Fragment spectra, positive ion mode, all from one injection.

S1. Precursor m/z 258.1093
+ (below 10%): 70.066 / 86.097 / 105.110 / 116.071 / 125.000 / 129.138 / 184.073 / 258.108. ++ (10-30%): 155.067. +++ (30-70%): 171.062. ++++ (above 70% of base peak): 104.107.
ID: Ion formula C8H21NO6P+; adduct and structure open. Likely class: Glycerophospholipids. RT = 1.5 min.
Peak formulas, by exact mass: 86.097 = C5H12N+ loss of C3H9O6P; 104.107 = C5H14NO+ loss of C3H7O5P; 116.071 = C5H10NO2+ loss of C3H11O4P; 125.000 = C2H6O4P+ loss of C6H15NO2; 184.073 = C5H15NO4P+ loss of C3H6O2; 258.108 = C8H21NO6P+ precursor

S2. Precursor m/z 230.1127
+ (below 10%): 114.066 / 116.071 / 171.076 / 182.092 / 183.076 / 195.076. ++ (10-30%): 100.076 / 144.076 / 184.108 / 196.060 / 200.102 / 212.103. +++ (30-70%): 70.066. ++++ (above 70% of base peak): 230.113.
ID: Likely formula C9H15N3O4 ([M+H]+, ion C9H16N3O4+). RT = 1.5 min.
Peak formulas, by exact mass: 70.066 = C4H8N+ loss of C5H8N2O4; 100.076 = C5H10NO+ loss of C4H6N2O3; 114.066 = C4H8N3O+ loss of C5H8O3; 116.071 = C5H10NO2+ loss of C4H6N2O2; 144.076 = C5H10N3O2+ loss of C4H6O2; 171.076 = C7H11N2O3+ loss of C2H5NO; 182.092 = C8H12N3O2+ loss of CH4O2; 183.076 = C8H11N2O3+ loss of CH5NO; 184.108 = C8H14N3O2+ loss of CH2O2; 195.076 = C9H11N2O3+ loss of H2O + NH3; 200.102 = C8H14N3O3+ loss of CH2O; 212.103 = C9H14N3O3+ loss of H2O; 230.113 = C9H16N3O4+ precursor

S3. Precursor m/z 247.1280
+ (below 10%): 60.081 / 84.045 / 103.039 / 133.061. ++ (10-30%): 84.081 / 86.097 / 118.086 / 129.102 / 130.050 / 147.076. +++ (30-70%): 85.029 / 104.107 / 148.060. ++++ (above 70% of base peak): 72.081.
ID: Likely formula C10H18N2O5 ([M+H]+, ion C10H19N2O5+). Likely class: Carboxylic acids and derivatives. RT = 1.5 min.
Peak formulas, by exact mass: 60.081 = C3H10N+ loss of C7H9NO5; 72.081 = C4H10N+ loss of C6H9NO5; 84.045 = C4H6NO+ loss of C6H13NO4; 84.081 = C5H10N+ loss of C5H9NO5; 85.029 = C4H5O2+ loss of C6H14N2O3; 86.097 = C5H12N+ loss of C5H7NO5; 103.039 = C4H7O3+ loss of C6H12N2O2; 104.107 = C5H14NO+ loss of C5H5NO4; 118.086 = C5H12NO2+ loss of C5H7NO3; 129.102 = C6H13N2O+ loss of C4H6O4; 130.050 = C5H8NO3+ loss of C5H11NO2; 133.061 = C4H9N2O3+ loss of C6H10O2; 147.076 = C5H11N2O3+ loss of C5H8O2; 148.060 = C5H10NO4+ loss of C5H9NO

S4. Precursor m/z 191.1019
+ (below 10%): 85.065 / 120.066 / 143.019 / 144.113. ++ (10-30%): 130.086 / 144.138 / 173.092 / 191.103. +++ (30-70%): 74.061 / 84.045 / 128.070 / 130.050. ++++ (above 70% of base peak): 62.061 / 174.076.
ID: Likely formula C7H14N2O4 ([M+H]+, ion C7H15N2O4+). RT = 1.5 min.
Peak formulas, by exact mass: 62.061 = C2H8NO+ loss of C5H7NO3; 74.061 = C3H8NO+ loss of C4H7NO3; 84.045 = C4H6NO+ loss of C3H9NO3; 85.065 = C5H9O+ loss of C2H6N2O3; 120.066 = C4H10NO3+ loss of C3H5NO; 128.070 = C6H10NO2+ loss of CH5NO2; 130.050 = C5H8NO3+ loss of C2H7NO; 130.086 = C6H12NO2+ loss of CH3NO2; 173.092 = C7H13N2O3+ loss of H2O; 174.076 = C7H12NO4+ loss of NH3; 191.103 = C7H15N2O4+ precursor

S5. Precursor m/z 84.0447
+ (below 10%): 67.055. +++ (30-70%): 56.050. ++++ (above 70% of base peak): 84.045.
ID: Ion formula C4H6NO+; adduct and structure open. Possibly formed in the source. RT = 1.5 min.
Peak formulas, by exact mass: 56.050 = C3H6N+ loss of CO; 84.045 = C4H6NO+ precursor

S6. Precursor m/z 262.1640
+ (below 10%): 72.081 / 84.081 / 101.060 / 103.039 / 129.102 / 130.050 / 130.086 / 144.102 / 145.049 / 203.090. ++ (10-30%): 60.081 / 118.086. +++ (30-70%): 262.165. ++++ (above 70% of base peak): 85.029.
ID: Level 3: CAR 5:0;O | C12H23NO5 | [M+H]+. RT = 1.5 min.
Peak formulas, by exact mass: 60.081 = C3H10N+; 72.081 = C4H10N+ loss of C8H14O5; 84.081 = C5H10N+ loss of C7H14O5; 85.029 = C4H5O2+ loss of C8H19NO3; 101.060 = C5H9O2+ loss of C7H15NO3; 103.039 = C4H7O3+ loss of C8H17NO2; 118.086 = C5H12NO2+ loss of C7H12O3; 130.050 = C5H8NO3+ loss of C7H16O2; 130.086 = C6H12NO2+ loss of C6H12O3; 144.102 = C7H14NO2+ loss of C5H10O3; 145.049 = C6H9O4+ loss of C6H15NO; 262.165 = C12H24NO5+ precursor

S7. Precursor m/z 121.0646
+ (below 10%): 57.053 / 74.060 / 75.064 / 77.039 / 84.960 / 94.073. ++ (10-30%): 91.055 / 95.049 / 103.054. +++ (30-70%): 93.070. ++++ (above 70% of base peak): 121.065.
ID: Ion formula C8H9O+; adduct and structure open. RT = 1.5 min.
Peak formulas, by exact mass: 77.039 = C6H5+ loss of C2H4O; 91.055 = C7H7+ loss of CH2O; 93.070 = C7H9+ loss of CO; 95.049 = C6H7O+ loss of C2H2; 103.054 = C8H7+ loss of H2O; 121.065 = C8H9O+ precursor

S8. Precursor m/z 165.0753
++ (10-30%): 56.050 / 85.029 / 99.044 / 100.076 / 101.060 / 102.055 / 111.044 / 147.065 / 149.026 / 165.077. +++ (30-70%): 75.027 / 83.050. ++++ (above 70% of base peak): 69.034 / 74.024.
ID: Likely formula C6H12O5 ([M+H]+, ion C6H13O5+). RT = 1.5 min.
Peak formulas, by exact mass: 69.034 = C4H5O+ loss of C2H8O4; 83.050 = C5H7O+ loss of CH6O4; 85.029 = C4H5O2+ loss of C2H8O3; 99.044 = C5H7O2+ loss of CH6O3; 101.060 = C5H9O2+ loss of CH2O2 + H2O; 111.044 = C6H7O2+ loss of 3 H2O; 147.065 = C6H11O4+ loss of H2O; 165.077 = C6H13O5+ precursor
Chance of each structure for C6H12O5 [M+H]+: 2-[(1R)-1,2-dihydroxyethyl]oxolane-3,4-diol, OCC(O)C1OCC(O)C1O (0.12); 1,5-anhydro-glucitol, OCC1OCC(O)C(O)C1O (0.06); 6-(hydroxymethyl)oxane-2,3,5-triol, OCC1OC(O)C(O)CC1O (0.04); Arabino-2-deoxyhexose, OCC1OC(O)CC(O)C1O (0.03); other (0.75)

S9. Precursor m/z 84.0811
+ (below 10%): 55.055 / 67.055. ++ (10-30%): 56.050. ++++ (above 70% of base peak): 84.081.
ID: Ion formula C5H10N+; adduct and structure open. RT = 1.5 min.
Peak formulas, by exact mass: 56.050 = C3H6N+ loss of C2H4; 67.055 = C5H7+ loss of NH3; 84.081 = C5H10N+ precursor
Chance of each structure: Prolinol, OCC1CCCN1 as [M+H-H2O]+ (0.26); piperidin-3-ol, OC1CCCNC1 as [M+H-H2O]+ (0.10); Tetrahydropyridine, C1=CNCCC1 as [M+H]+ (0.05); other (0.59)

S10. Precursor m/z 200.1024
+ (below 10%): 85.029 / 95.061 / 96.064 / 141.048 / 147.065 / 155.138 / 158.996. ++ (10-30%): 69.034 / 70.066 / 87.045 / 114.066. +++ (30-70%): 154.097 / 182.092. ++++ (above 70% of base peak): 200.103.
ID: Ion formula C8H14N3O3+; adduct and structure open. RT = 1.5 min.
Peak formulas, by exact mass: 69.034 = C4H5O+ loss of C4H9N3O2; 70.066 = C4H8N+ loss of C4H6N2O3; 85.029 = C4H5O2+ loss of C4H9N3O; 87.045 = C4H7O2+ loss of C4H7N3O; 95.061 = C5H7N2+ loss of C3H7NO3; 114.066 = C4H8N3O+ loss of C4H6O2; 154.097 = C7H12N3O+ loss of CH2O2; 182.092 = C8H12N3O2+ loss of H2O; 200.103 = C8H14N3O3+ precursor

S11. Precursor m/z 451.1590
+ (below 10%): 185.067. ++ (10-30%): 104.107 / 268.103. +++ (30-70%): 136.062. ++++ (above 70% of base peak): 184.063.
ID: No confident match or formula. RT = 1.5 min

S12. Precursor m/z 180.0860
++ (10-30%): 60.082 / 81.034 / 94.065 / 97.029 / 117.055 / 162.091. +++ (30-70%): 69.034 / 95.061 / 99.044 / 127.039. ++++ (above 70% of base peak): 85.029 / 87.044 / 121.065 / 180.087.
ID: Ion formula C6H14NO5+; adduct and structure open. RT = 1.6 min.
Peak formulas, by exact mass: 60.082 = C3H10N+ loss of C3H4O5; 69.034 = C4H5O+ loss of C2H9NO4; 81.034 = C5H5O+ loss of CH9NO4; 85.029 = C4H5O2+ loss of C2H9NO3; 87.044 = C4H7O2+ loss of C2H7NO3; 97.029 = C5H5O2+ loss of CH9NO3; 99.044 = C5H7O2+ loss of CH7NO3; 117.055 = C5H9O3+ loss of CH5NO2; 127.039 = C6H7O3+ loss of 2 H2O + NH3; 180.087 = C6H14NO5+ precursor

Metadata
The study covers: Bacteria, Fungi
Mass spectrometer: Q Exactive Plus
Study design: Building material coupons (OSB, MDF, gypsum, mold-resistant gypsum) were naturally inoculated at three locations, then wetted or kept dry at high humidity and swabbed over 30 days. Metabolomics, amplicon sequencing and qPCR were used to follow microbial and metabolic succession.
Material: building material coupon swab
Setting: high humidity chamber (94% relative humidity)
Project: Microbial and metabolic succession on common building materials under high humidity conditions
Tags: metabolomics, built environment
